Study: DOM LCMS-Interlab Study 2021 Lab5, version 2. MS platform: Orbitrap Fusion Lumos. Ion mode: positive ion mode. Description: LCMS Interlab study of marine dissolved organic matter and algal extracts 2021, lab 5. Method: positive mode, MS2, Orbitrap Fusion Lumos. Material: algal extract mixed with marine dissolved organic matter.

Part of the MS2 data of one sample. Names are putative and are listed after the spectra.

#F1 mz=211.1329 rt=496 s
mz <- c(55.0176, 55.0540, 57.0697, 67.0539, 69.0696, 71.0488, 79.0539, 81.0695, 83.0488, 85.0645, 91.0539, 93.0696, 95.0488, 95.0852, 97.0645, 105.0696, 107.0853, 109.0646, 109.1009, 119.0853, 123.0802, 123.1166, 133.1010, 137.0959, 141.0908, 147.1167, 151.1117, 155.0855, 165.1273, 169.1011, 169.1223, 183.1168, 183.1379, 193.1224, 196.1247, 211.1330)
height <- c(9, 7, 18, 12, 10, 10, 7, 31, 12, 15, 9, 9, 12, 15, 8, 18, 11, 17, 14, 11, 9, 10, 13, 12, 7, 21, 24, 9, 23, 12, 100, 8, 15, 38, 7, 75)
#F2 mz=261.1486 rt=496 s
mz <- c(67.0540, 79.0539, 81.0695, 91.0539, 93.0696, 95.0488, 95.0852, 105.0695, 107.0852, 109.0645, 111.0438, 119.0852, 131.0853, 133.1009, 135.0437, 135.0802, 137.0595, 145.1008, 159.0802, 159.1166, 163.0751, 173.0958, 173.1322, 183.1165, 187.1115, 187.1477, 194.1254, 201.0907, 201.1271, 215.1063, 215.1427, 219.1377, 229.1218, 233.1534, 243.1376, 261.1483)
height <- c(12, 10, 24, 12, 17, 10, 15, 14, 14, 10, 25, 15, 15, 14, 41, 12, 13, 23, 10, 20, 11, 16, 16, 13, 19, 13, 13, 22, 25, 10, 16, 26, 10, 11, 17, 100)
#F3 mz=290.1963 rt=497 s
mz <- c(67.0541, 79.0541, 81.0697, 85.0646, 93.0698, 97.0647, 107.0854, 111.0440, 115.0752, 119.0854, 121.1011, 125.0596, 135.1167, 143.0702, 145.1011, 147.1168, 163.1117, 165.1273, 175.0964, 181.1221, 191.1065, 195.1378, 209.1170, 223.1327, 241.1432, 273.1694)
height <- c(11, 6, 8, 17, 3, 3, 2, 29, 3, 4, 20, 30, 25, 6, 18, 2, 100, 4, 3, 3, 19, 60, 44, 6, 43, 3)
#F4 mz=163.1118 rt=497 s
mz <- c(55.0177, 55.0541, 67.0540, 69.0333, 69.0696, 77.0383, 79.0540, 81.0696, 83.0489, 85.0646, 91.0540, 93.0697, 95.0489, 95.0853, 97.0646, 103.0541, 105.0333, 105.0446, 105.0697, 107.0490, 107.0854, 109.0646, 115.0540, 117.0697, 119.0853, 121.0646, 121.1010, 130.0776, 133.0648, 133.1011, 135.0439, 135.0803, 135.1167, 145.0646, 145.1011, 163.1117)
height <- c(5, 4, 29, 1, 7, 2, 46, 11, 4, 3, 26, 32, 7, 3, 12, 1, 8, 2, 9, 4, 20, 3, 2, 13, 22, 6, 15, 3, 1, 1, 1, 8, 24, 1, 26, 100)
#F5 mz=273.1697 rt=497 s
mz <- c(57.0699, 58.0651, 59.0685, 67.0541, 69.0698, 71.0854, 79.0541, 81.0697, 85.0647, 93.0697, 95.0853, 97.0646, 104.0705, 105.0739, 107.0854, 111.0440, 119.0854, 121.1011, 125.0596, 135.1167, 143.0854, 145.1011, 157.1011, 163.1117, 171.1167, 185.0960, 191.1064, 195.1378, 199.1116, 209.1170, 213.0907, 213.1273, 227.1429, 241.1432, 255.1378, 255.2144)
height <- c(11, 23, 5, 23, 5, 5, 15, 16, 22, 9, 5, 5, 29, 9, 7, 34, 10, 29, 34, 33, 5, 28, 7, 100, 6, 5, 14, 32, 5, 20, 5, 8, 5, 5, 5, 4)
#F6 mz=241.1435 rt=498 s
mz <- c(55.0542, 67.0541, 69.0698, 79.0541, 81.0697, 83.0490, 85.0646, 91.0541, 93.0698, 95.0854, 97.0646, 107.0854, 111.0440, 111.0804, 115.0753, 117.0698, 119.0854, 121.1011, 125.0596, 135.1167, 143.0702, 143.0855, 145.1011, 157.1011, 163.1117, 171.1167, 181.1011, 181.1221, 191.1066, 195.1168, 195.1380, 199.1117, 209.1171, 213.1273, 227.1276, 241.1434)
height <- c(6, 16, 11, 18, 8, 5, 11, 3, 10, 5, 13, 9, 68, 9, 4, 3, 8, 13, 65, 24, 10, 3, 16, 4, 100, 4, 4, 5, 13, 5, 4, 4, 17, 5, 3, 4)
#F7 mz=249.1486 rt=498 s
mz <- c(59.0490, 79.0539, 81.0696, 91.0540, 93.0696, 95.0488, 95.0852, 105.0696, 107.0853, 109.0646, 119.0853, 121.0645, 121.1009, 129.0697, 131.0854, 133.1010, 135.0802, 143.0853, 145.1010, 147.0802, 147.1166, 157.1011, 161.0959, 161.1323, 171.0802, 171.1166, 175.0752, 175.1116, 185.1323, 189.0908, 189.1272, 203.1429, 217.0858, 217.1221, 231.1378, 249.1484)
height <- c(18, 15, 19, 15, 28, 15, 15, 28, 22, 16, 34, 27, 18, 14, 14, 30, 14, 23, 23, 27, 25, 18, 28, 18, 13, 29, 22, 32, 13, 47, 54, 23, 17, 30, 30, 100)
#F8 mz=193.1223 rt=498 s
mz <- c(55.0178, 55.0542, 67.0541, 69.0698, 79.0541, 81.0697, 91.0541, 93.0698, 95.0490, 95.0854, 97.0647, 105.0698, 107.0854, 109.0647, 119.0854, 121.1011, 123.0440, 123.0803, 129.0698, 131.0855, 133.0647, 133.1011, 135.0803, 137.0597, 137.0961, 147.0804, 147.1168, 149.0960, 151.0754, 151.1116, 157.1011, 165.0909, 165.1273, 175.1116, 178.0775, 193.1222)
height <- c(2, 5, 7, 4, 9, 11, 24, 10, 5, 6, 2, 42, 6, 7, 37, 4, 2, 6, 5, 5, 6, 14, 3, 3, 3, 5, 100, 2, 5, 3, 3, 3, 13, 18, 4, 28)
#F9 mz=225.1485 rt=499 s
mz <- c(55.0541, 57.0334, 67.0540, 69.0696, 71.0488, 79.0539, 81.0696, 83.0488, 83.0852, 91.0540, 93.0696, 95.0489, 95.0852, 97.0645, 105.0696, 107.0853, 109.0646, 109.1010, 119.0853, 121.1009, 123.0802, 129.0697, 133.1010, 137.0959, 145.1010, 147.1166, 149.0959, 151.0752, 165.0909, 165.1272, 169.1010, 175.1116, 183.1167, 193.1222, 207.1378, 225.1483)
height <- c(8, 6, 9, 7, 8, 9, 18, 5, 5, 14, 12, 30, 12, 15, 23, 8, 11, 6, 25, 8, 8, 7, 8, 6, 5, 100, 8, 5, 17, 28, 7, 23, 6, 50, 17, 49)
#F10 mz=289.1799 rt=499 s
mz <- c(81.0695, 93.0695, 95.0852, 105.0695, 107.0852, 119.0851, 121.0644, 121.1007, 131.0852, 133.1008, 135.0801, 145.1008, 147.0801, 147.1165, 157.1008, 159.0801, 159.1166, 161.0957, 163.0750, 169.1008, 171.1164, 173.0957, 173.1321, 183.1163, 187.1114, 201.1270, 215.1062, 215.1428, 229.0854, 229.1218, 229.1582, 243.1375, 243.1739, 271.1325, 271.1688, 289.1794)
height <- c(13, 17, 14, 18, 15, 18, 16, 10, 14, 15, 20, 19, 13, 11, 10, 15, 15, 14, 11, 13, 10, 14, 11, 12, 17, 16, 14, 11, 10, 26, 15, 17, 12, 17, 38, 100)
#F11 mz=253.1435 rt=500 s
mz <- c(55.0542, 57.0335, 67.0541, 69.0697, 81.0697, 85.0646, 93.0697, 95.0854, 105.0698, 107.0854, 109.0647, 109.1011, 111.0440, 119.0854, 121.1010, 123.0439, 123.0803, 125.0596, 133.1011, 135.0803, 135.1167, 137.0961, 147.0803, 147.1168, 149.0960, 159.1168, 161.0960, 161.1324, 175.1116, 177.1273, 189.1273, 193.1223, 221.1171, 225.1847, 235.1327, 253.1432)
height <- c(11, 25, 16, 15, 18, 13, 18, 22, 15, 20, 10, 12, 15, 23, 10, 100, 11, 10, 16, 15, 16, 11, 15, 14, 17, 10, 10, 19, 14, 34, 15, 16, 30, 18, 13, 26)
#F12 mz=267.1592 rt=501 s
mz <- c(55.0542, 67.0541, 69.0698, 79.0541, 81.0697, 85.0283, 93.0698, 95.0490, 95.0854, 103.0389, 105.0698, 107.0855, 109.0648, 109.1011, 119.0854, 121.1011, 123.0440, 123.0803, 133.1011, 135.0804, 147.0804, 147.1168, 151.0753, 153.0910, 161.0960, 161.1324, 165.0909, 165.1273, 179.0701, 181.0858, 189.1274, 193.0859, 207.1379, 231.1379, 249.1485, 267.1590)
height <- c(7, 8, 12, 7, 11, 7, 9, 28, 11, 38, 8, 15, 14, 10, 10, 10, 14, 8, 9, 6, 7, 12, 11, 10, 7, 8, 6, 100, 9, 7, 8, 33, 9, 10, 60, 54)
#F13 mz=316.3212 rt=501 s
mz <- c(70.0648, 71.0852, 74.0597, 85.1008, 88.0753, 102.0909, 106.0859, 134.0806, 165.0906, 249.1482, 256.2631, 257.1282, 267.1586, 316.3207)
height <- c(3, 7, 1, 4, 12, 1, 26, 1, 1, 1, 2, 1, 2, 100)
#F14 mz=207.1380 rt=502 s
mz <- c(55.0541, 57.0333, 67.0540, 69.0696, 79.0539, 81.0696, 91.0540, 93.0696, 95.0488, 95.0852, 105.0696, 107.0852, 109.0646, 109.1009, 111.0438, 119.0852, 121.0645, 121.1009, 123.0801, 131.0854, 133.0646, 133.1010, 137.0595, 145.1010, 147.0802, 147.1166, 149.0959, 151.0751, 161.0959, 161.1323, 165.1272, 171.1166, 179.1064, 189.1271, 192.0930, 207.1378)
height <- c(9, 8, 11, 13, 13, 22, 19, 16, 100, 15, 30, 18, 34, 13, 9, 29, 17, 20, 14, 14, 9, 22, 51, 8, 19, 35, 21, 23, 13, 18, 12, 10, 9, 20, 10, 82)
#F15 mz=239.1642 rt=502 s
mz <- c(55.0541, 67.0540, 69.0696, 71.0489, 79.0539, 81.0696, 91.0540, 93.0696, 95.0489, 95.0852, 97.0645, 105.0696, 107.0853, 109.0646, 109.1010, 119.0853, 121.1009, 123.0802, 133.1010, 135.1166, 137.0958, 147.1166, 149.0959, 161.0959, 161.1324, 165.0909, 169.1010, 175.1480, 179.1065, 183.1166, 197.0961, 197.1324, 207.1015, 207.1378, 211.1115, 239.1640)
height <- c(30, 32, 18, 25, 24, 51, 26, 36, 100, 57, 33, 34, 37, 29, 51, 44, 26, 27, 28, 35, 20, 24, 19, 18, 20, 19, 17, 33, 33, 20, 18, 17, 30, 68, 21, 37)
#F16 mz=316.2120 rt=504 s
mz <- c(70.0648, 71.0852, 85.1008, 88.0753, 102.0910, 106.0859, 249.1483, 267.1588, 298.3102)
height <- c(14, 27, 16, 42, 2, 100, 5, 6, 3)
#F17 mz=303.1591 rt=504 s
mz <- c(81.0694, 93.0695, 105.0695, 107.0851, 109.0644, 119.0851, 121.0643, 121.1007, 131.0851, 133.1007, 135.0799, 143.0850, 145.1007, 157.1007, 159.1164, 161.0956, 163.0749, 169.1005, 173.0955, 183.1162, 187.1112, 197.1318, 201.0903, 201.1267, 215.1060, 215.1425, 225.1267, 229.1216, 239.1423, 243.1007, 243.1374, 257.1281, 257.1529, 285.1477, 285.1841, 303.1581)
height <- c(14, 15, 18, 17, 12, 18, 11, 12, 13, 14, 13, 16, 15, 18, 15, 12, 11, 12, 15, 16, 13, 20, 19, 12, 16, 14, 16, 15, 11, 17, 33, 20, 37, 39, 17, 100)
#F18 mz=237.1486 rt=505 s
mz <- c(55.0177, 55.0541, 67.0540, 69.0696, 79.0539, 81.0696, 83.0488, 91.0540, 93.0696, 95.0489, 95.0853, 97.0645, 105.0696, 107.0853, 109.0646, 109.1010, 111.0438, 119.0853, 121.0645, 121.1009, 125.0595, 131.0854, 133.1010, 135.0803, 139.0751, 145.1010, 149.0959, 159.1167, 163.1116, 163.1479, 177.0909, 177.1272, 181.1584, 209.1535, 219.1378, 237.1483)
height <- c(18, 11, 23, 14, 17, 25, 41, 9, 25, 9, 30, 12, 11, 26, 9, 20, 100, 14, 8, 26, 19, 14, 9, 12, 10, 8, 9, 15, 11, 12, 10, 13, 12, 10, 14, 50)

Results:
F1 (211.1329): Ion formula C12H19O3+; adduct and structure open.
Peak formulas, by exact mass: 55.0176 C3H3O+ | 55.0540 C4H7+ | 57.0697 C4H9+ | 67.0539 C5H7+ | 69.0696 C5H9+ | 71.0488 C4H7O+ | 79.0539 C6H7+ | 81.0695 C6H9+ | 83.0488 C5H7O+ | 85.0645 C5H9O+ | 91.0539 C7H7+ | 93.0696 C7H9+ | 95.0488 C6H7O+ | 95.0852 C7H11+ | 97.0645 C6H9O+ | 105.0696 C8H9+ | 107.0853 C8H11+ | 109.0646 C7H9O+ | 109.1009 C8H13+ | 119.0853 C9H11+ (loss of C3H8O3) | 123.0802 C8H11O+ (loss of C4H8O2) | 123.1166 C9H15+ (loss of C3H4O3) | 133.1010 C10H13+ (loss of C2H6O3) | 137.0959 C9H13O+ (loss of C3H6O2) | 141.0908 C8H13O2+ (loss of C4H6O) | 147.1167 C11H15+ (loss of CH2O2 + H2O) | 151.1117 C10H15O+ (loss of C2H4O2) | 165.1273 C11H17O+ (loss of CH2O2) | 169.1223 C10H17O2+ (loss of C2H2O) | 183.1379 C11H19O2+ (loss of CO) | 193.1224 C12H17O2+ (loss of H2O) | 211.1330 C12H19O3+ precursor
F2 (261.1486): Ion formula C16H21O3+; adduct and structure open.
Peak formulas, by exact mass: 67.0540 C5H7+ | 79.0539 C6H7+ | 81.0695 C6H9+ | 91.0539 C7H7+ | 93.0696 C7H9+ | 95.0488 C6H7O+ | 95.0852 C7H11+ | 105.0695 C8H9+ | 107.0852 C8H11+ | 109.0645 C7H9O+ | 111.0438 C6H7O2+ | 119.0852 C9H11+ | 131.0853 C10H11+ | 133.1009 C10H13+ | 135.0437 C8H7O2+ | 135.0802 C9H11O+ | 137.0595 C8H9O2+ | 145.1008 C11H13+ | 159.0802 C11H11O+ | 159.1166 C12H15+ | 163.0751 C10H11O2+ (loss of C6H10O) | 173.0958 C12H13O+ (loss of C4H8O2) | 173.1322 C13H17+ (loss of C3H4O3) | 183.1165 C14H15+ (loss of C2H6O3) | 187.1115 C13H15O+ (loss of C3H6O2) | 187.1477 C14H19+ (loss of C2H2O3) | 201.0907 C13H13O2+ (loss of C3H8O) | 201.1271 C14H17O+ (loss of C2H4O2) | 215.1063 C14H15O2+ (loss of C2H6O) | 215.1427 C15H19O+ (loss of CH2O2) | 219.1377 C14H19O2+ (loss of C2H2O) | 229.1218 C15H17O2+ (loss of CH4O) | 233.1534 C15H21O2+ (loss of CO) | 243.1376 C16H19O2+ (loss of H2O) | 261.1483 C16H21O3+ precursor
F3 (290.1963): Ion formula C14H28NO5+; adduct and structure open.
Peak formulas, by exact mass: 67.0541 C5H7+ | 79.0541 C6H7+ | 81.0697 C6H9+ | 85.0646 C5H9O+ | 111.0440 C6H7O2+ | 119.0854 C9H11+ | 121.1011 C9H13+ | 125.0596 C7H9O2+ | 135.1167 C10H15+ | 143.0702 C7H11O3+ | 145.1011 C11H13+ | 163.1117 C11H15O+ | 165.1273 C11H17O+ | 191.1065 C12H15O2+ (loss of C2H13NO3) | 195.1378 C12H19O2+ (loss of C2H9NO3) | 209.1170 C12H17O3+ (loss of C2H11NO2) | 223.1327 C13H19O3+ (loss of CH9NO2) | 241.1432 C13H21O4+ (loss of CH7NO)
F4 (163.1118): Ion formula C11H15O+; adduct and structure open.
Peak formulas, by exact mass: 55.0177 C3H3O+ | 55.0541 C4H7+ | 67.0540 C5H7+ (loss of C6H8O) | 69.0696 C5H9+ (loss of C6H6O) | 77.0383 C6H5+ (loss of C5H10O) | 79.0540 C6H7+ (loss of C5H8O) | 81.0696 C6H9+ (loss of C5H6O) | 83.0489 C5H7O+ (loss of C6H8) | 85.0646 C5H9O+ (loss of C6H6) | 91.0540 C7H7+ (loss of C4H8O) | 93.0697 C7H9+ (loss of C4H6O) | 95.0489 C6H7O+ (loss of C5H8) | 95.0853 C7H11+ (loss of C4H4O) | 97.0646 C6H9O+ (loss of C5H6) | 105.0333 C7H5O+ (loss of C4H10) | 105.0697 C8H9+ (loss of C3H6O) | 107.0490 C7H7O+ (loss of C4H8) | 107.0854 C8H11+ (loss of C3H4O) | 109.0646 C7H9O+ (loss of C4H6) | 115.0540 C9H7+ (loss of C2H8O) | 117.0697 C9H9+ (loss of C2H6O) | 119.0853 C9H11+ (loss of C2H4O) | 121.0646 C8H9O+ (loss of C3H6) | 121.1010 C9H13+ (loss of C2H2O) | 135.0803 C9H11O+ (loss of C2H4) | 135.1167 C10H15+ (loss of CO) | 145.1011 C11H13+ (loss of H2O) | 163.1117 C11H15O+ precursor
F5 (273.1697): C14H25O5+; most likely C14H24O5 as [M+H]+. No structure assigned.
Peak formulas, by exact mass: 57.0699 C4H9+ | 67.0541 C5H7+ | 69.0698 C5H9+ | 71.0854 C5H11+ | 79.0541 C6H7+ | 81.0697 C6H9+ | 85.0647 C5H9O+ | 93.0697 C7H9+ | 95.0853 C7H11+ | 97.0646 C6H9O+ | 107.0854 C8H11+ | 111.0440 C6H7O2+ | 119.0854 C9H11+ | 121.1011 C9H13+ | 125.0596 C7H9O2+ | 135.1167 C10H15+ | 143.0854 C11H11+ | 145.1011 C11H13+ | 157.1011 C12H13+ | 163.1117 C11H15O+ | 171.1167 C13H15+ | 185.0960 C13H13O+ (loss of CH12O4) | 191.1064 C12H15O2+ (loss of C2H10O3) | 195.1378 C12H19O2+ (loss of C2H6O3) | 209.1170 C12H17O3+ (loss of C2H8O2) | 241.1432 C13H21O4+ (loss of CH4O)
F6 (241.1435): Ion formula C13H21O4+; adduct and structure open.
Peak formulas, by exact mass: 55.0542 C4H7+ | 67.0541 C5H7+ | 69.0698 C5H9+ | 79.0541 C6H7+ | 81.0697 C6H9+ | 83.0490 C5H7O+ | 85.0646 C5H9O+ | 93.0698 C7H9+ | 95.0854 C7H11+ | 97.0646 C6H9O+ | 107.0854 C8H11+ | 111.0440 C6H7O2+ | 111.0804 C7H11O+ | 115.0753 C6H11O2+ | 119.0854 C9H11+ | 121.1011 C9H13+ | 125.0596 C7H9O2+ | 135.1167 C10H15+ | 143.0702 C7H11O3+ (loss of C6H10O) | 145.1011 C11H13+ (loss of C2H8O4) | 163.1117 C11H15O+ (loss of C2H6O3) | 181.1221 C11H17O2+ (loss of C2H4O2) | 191.1066 C12H15O2+ (loss of CH6O2) | 209.1171 C12H17O3+ (loss of CH4O) | 241.1434 C13H21O4+ precursor
F7 (249.1486): Ion formula C15H21O3+; adduct and structure open.
Peak formulas, by exact mass: 59.0490 C3H7O+ | 79.0539 C6H7+ | 81.0696 C6H9+ | 91.0540 C7H7+ | 93.0696 C7H9+ | 95.0488 C6H7O+ | 95.0852 C7H11+ | 105.0696 C8H9+ | 107.0853 C8H11+ | 109.0646 C7H9O+ | 119.0853 C9H11+ | 121.0645 C8H9O+ | 121.1009 C9H13+ | 129.0697 C10H9+ | 131.0854 C10H11+ | 133.1010 C10H13+ | 135.0802 C9H11O+ | 143.0853 C11H11+ | 145.1010 C11H13+ | 147.0802 C10H11O+ | 147.1166 C11H15+ | 157.1011 C12H13+ (loss of C3H8O3) | 161.0959 C11H13O+ (loss of C4H8O2) | 161.1323 C12H17+ (loss of C3H4O3) | 171.0802 C12H11O+ (loss of C3H10O2) | 171.1166 C13H15+ (loss of C2H6O3) | 175.0752 C11H11O2+ (loss of C4H10O) | 175.1116 C12H15O+ (loss of C3H6O2) | 185.1323 C14H17+ (loss of CH2O2 + H2O) | 189.0908 C12H13O2+ (loss of C3H8O) | 189.1272 C13H17O+ (loss of C2H4O2) | 203.1429 C14H19O+ (loss of CH2O2) | 217.1221 C14H17O2+ (loss of CH4O) | 231.1378 C15H19O2+ (loss of H2O) | 249.1484 C15H21O3+ precursor
F8 (193.1223): Ion formula C12H17O2+; adduct and structure open. Co-elutes with F9, which gives this ion as a fragment: possibly formed in the source.
Peak formulas, by exact mass: 55.0542 C4H7+ | 67.0541 C5H7+ | 79.0541 C6H7+ | 81.0697 C6H9+ | 91.0541 C7H7+ | 93.0698 C7H9+ | 95.0490 C6H7O+ (loss of C6H10O) | 95.0854 C7H11+ (loss of C5H6O2) | 105.0698 C8H9+ (loss of C4H8O2) | 107.0854 C8H11+ (loss of C4H6O2) | 109.0647 C7H9O+ (loss of C5H8O) | 119.0854 C9H11+ (loss of C3H6O2) | 121.1011 C9H13+ (loss of C3H4O2) | 123.0803 C8H11O+ (loss of C4H6O) | 129.0698 C10H9+ (loss of C2H8O2) | 131.0855 C10H11+ (loss of C2H6O2) | 133.0647 C9H9O+ (loss of C3H8O) | 133.1011 C10H13+ (loss of C2H4O2) | 147.0804 C10H11O+ (loss of C2H6O) | 147.1168 C11H15+ (loss of CH2O2) | 151.0754 C9H11O2+ (loss of C3H6) | 165.1273 C11H17O+ (loss of CO) | 175.1116 C12H15O+ (loss of H2O) | 193.1222 C12H17O2+ precursor
F9 (225.1485): Ion formula C13H21O3+; adduct and structure open. (p = 1.00).
Peak formulas, by exact mass: 55.0541 C4H7+ | 57.0334 C3H5O+ | 67.0540 C5H7+ | 69.0696 C5H9+ | 71.0488 C4H7O+ | 79.0539 C6H7+ | 81.0696 C6H9+ | 83.0488 C5H7O+ | 83.0852 C6H11+ | 91.0540 C7H7+ | 93.0696 C7H9+ | 95.0489 C6H7O+ | 95.0852 C7H11+ | 97.0645 C6H9O+ | 105.0696 C8H9+ | 107.0853 C8H11+ | 109.0646 C7H9O+ | 109.1010 C8H13+ | 119.0853 C9H11+ | 121.1009 C9H13+ | 123.0802 C8H11O+ | 129.0697 C10H9+ (loss of C3H12O3) | 133.1010 C10H13+ (loss of C3H8O3) | 137.0959 C9H13O+ (loss of C4H8O2) | 145.1010 C11H13+ (loss of C2H8O3) | 147.1166 C11H15+ (loss of C2H6O3) | 149.0959 C10H13O+ (loss of C3H8O2) | 151.0752 C9H11O2+ (loss of C4H10O) | 165.0909 C10H13O2+ (loss of C3H8O) | 165.1272 C11H17O+ (loss of C2H4O2) | 175.1116 C12H15O+ (loss of CH6O2) | 193.1222 C12H17O2+ (loss of CH4O) | 207.1378 C13H19O2+ (loss of H2O) | 225.1483 C13H21O3+ precursor
F10 (289.1799): Ion formula C18H25O3+; adduct and structure open.
Peak formulas, by exact mass: 81.0695 C6H9+ | 93.0695 C7H9+ | 95.0852 C7H11+ | 105.0695 C8H9+ | 107.0852 C8H11+ | 119.0851 C9H11+ | 121.0644 C8H9O+ | 121.1007 C9H13+ | 131.0852 C10H11+ | 133.1008 C10H13+ | 135.0801 C9H11O+ | 145.1008 C11H13+ | 147.0801 C10H11O+ | 147.1165 C11H15+ | 157.1008 C12H13+ | 159.0801 C11H11O+ | 159.1166 C12H15+ | 161.0957 C11H13O+ | 163.0750 C10H11O2+ | 169.1008 C13H13+ | 171.1164 C13H15+ | 173.0957 C12H13O+ | 173.1321 C13H17+ | 183.1163 C14H15+ | 187.1114 C13H15O+ | 201.1270 C14H17O+ (loss of C4H8O2) | 215.1062 C14H15O2+ (loss of C4H10O) | 215.1428 C15H19O+ (loss of C3H6O2) | 229.1218 C15H17O2+ (loss of C3H8O) | 229.1582 C16H21O+ (loss of C2H4O2) | 243.1375 C16H19O2+ (loss of C2H6O) | 243.1739 C17H23O+ (loss of CH2O2) | 271.1688 C18H23O2+ (loss of H2O) | 289.1794 C18H25O3+ precursor
F11 (253.1435): Ion formula C14H21O4+; adduct and structure open.
Peak formulas, by exact mass: 55.0542 C4H7+ | 57.0335 C3H5O+ | 67.0541 C5H7+ | 69.0697 C5H9+ | 81.0697 C6H9+ | 85.0646 C5H9O+ | 93.0697 C7H9+ | 95.0854 C7H11+ | 105.0698 C8H9+ | 107.0854 C8H11+ | 109.0647 C7H9O+ | 109.1011 C8H13+ | 111.0440 C6H7O2+ | 119.0854 C9H11+ | 121.1010 C9H13+ | 123.0439 C7H7O2+ | 123.0803 C8H11O+ | 125.0596 C7H9O2+ | 133.1011 C10H13+ | 135.0803 C9H11O+ | 135.1167 C10H15+ | 137.0961 C9H13O+ | 147.0803 C10H11O+ | 147.1168 C11H15+ | 149.0960 C10H13O+ | 159.1168 C12H15+ (loss of C2H6O4) | 161.0960 C11H13O+ (loss of C3H8O3) | 161.1324 C12H17+ (loss of C2H4O4) | 175.1116 C12H15O+ (loss of C2H6O3) | 177.1273 C12H17O+ (loss of C2H4O3) | 189.1273 C13H17O+ (loss of CH2O2 + H2O) | 193.1223 C12H17O2+ (loss of C2H4O2) | 221.1171 C13H17O3+ (loss of CH4O) | 235.1327 C14H19O3+ (loss of H2O) | 253.1432 C14H21O4+ precursor
F12 (267.1592): Ion formula C15H23O4+; adduct and structure open.
Peak formulas, by exact mass: 55.0542 C4H7+ | 67.0541 C5H7+ | 69.0698 C5H9+ | 79.0541 C6H7+ | 81.0697 C6H9+ | 85.0283 C4H5O2+ | 93.0698 C7H9+ | 95.0490 C6H7O+ | 95.0854 C7H11+ | 103.0389 C4H7O3+ | 105.0698 C8H9+ | 107.0855 C8H11+ | 109.0648 C7H9O+ | 109.1011 C8H13+ | 119.0854 C9H11+ | 121.1011 C9H13+ | 123.0440 C7H7O2+ | 123.0803 C8H11O+ | 133.1011 C10H13+ | 135.0804 C9H11O+ | 147.0804 C10H11O+ | 147.1168 C11H15+ | 151.0753 C9H11O2+ | 153.0910 C9H13O2+ | 161.0960 C11H13O+ | 161.1324 C12H17+ | 165.0909 C10H13O2+ | 165.1273 C11H17O+ | 179.0701 C10H11O3+ (loss of C5H12O) | 181.0858 C10H13O3+ (loss of C5H10O) | 189.1274 C13H17O+ (loss of C2H6O3) | 193.0859 C11H13O3+ (loss of C4H10O) | 207.1379 C13H19O2+ (loss of C2H4O2) | 231.1379 C15H19O2+ (loss of 2 H2O) | 249.1485 C15H21O3+ (loss of H2O) | 267.1590 C15H23O4+ precursor
F13 (316.3212): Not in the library, but it fragments like 2,2'-(Tetradecylimino)diethanol (CCCCCCCCCCCCCCN(CCO)CCO) offset by +14.0157 = +CH2. Ion C19H42NO2+, neutral C19H41NO2. The formula is firmer than the structure.
Peak formulas, by exact mass: 70.0648 C4H8N+ | 71.0852 C5H11+ | 74.0597 C3H8NO+ | 85.1008 C6H13+ | 88.0753 C4H10NO+ | 102.0909 C5H12NO+ | 106.0859 C4H12NO2+ | 316.3207 C19H42NO2+ precursor
F14 (207.1380): Ion formula C13H19O2+; adduct and structure open. (p = 1.00) Possibly an in-source product of F9.
Peak formulas, by exact mass: 55.0541 C4H7+ | 57.0333 C3H5O+ | 67.0540 C5H7+ | 69.0696 C5H9+ | 79.0539 C6H7+ | 81.0696 C6H9+ | 91.0540 C7H7+ | 93.0696 C7H9+ | 95.0488 C6H7O+ | 95.0852 C7H11+ | 105.0696 C8H9+ | 107.0852 C8H11+ | 109.0646 C7H9O+ (loss of C6H10O) | 109.1009 C8H13+ (loss of C5H6O2) | 111.0438 C6H7O2+ (loss of C7H12) | 119.0852 C9H11+ (loss of C4H8O2) | 121.0645 C8H9O+ (loss of C5H10O) | 121.1009 C9H13+ (loss of C4H6O2) | 123.0801 C8H11O+ (loss of C5H8O) | 131.0854 C10H11+ (loss of C3H8O2) | 133.0646 C9H9O+ (loss of C4H10O) | 133.1010 C10H13+ (loss of C3H6O2) | 137.0595 C8H9O2+ (loss of C5H10) | 145.1010 C11H13+ (loss of C2H6O2) | 147.0802 C10H11O+ (loss of C3H8O) | 147.1166 C11H15+ (loss of C2H4O2) | 149.0959 C10H13O+ (loss of C3H6O) | 151.0751 C9H11O2+ (loss of C4H8) | 161.0959 C11H13O+ (loss of C2H6O) | 161.1323 C12H17+ (loss of CH2O2) | 165.1272 C11H17O+ (loss of C2H2O) | 171.1166 C13H15+ (loss of 2 H2O) | 179.1064 C11H15O2+ (loss of C2H4) | 189.1271 C13H17O+ (loss of H2O) | 207.1378 C13H19O2+ precursor
F15 (239.1642): Ion formula C14H23O3+; adduct and structure open. (p = 1.00).
Peak formulas, by exact mass: 55.0541 C4H7+ | 67.0540 C5H7+ | 69.0696 C5H9+ | 71.0489 C4H7O+ | 79.0539 C6H7+ | 81.0696 C6H9+ | 91.0540 C7H7+ | 93.0696 C7H9+ | 95.0489 C6H7O+ | 95.0852 C7H11+ | 97.0645 C6H9O+ | 105.0696 C8H9+ | 107.0853 C8H11+ | 109.0646 C7H9O+ | 109.1010 C8H13+ | 119.0853 C9H11+ | 121.1009 C9H13+ | 123.0802 C8H11O+ | 133.1010 C10H13+ | 135.1166 C10H15+ | 137.0958 C9H13O+ | 147.1166 C11H15+ (loss of C3H8O3) | 149.0959 C10H13O+ (loss of C4H10O2) | 161.0959 C11H13O+ (loss of C3H10O2) | 161.1324 C12H17+ (loss of C2H6O3) | 165.0909 C10H13O2+ (loss of C4H10O) | 169.1010 C13H13+ (loss of CH10O3) | 175.1480 C13H19+ (loss of CH2O2 + H2O) | 179.1065 C11H15O2+ (loss of C3H8O) | 207.1378 C13H19O2+ (loss of CH4O) | 239.1640 C14H23O3+ precursor
F16 (316.2120): Ion formula C16H30NO5+; adduct and structure open. (p = 0.99).
Peak formulas, by exact mass: 71.0852 C5H11+ | 85.1008 C6H13+ | 249.1483 C15H21O3+ (loss of CH9NO2) | 267.1588 C15H23O4+ (loss of CH7NO)
F17 (303.1591): Ion formula C18H23O4+; adduct and structure open.
Peak formulas, by exact mass: 81.0694 C6H9+ | 93.0695 C7H9+ | 105.0695 C8H9+ | 107.0851 C8H11+ | 109.0644 C7H9O+ | 119.0851 C9H11+ | 121.0643 C8H9O+ | 121.1007 C9H13+ | 131.0851 C10H11+ | 133.1007 C10H13+ | 135.0799 C9H11O+ | 143.0850 C11H11+ | 145.1007 C11H13+ | 157.1007 C12H13+ | 159.1164 C12H15+ | 161.0956 C11H13O+ | 163.0749 C10H11O2+ | 169.1005 C13H13+ | 173.0955 C12H13O+ | 183.1162 C14H15+ | 187.1112 C13H15O+ | 197.1318 C15H17+ | 201.0903 C13H13O2+ | 201.1267 C14H17O+ | 215.1060 C14H15O2+ (loss of C4H8O2) | 215.1425 C15H19O+ (loss of C3H4O3) | 225.1267 C16H17O+ (loss of C2H6O3) | 229.1216 C15H17O2+ (loss of C3H6O2) | 239.1423 C17H19O+ (loss of CH2O2 + H2O) | 243.1007 C15H15O3+ (loss of C3H8O) | 243.1374 C16H19O2+ (loss of C2H4O2) | 257.1529 C17H21O2+ (loss of CH2O2) | 285.1477 C18H21O3+ (loss of H2O) | 303.1581 C18H23O4+ precursor
F18 (237.1486): Ion formula C14H21O3+; adduct and structure open. (p = 1.00).
Peak formulas, by exact mass: 55.0177 C3H3O+ | 55.0541 C4H7+ | 67.0540 C5H7+ | 69.0696 C5H9+ | 79.0539 C6H7+ | 81.0696 C6H9+ | 83.0488 C5H7O+ | 91.0540 C7H7+ | 93.0696 C7H9+ | 95.0489 C6H7O+ | 95.0853 C7H11+ | 97.0645 C6H9O+ | 105.0696 C8H9+ | 107.0853 C8H11+ | 109.0646 C7H9O+ | 109.1010 C8H13+ | 111.0438 C6H7O2+ | 119.0853 C9H11+ | 121.0645 C8H9O+ | 121.1009 C9H13+ | 125.0595 C7H9O2+ | 131.0854 C10H11+ | 133.1010 C10H13+ | 135.0803 C9H11O+ | 139.0751 C8H11O2+ (loss of C6H10O) | 145.1010 C11H13+ (loss of C3H8O3) | 149.0959 C10H13O+ (loss of C4H8O2) | 159.1167 C12H15+ (loss of C2H6O3) | 163.1116 C11H15O+ (loss of C3H6O2) | 163.1479 C12H19+ (loss of C2H2O3) | 177.0909 C11H13O2+ (loss of C3H8O) | 177.1272 C12H17O+ (loss of C2H4O2) | 181.1584 C12H21O+ (loss of C2O2) | 209.1535 C13H21O2+ (loss of CO) | 219.1378 C14H19O2+ (loss of H2O) | 237.1483 C14H21O3+ precursor
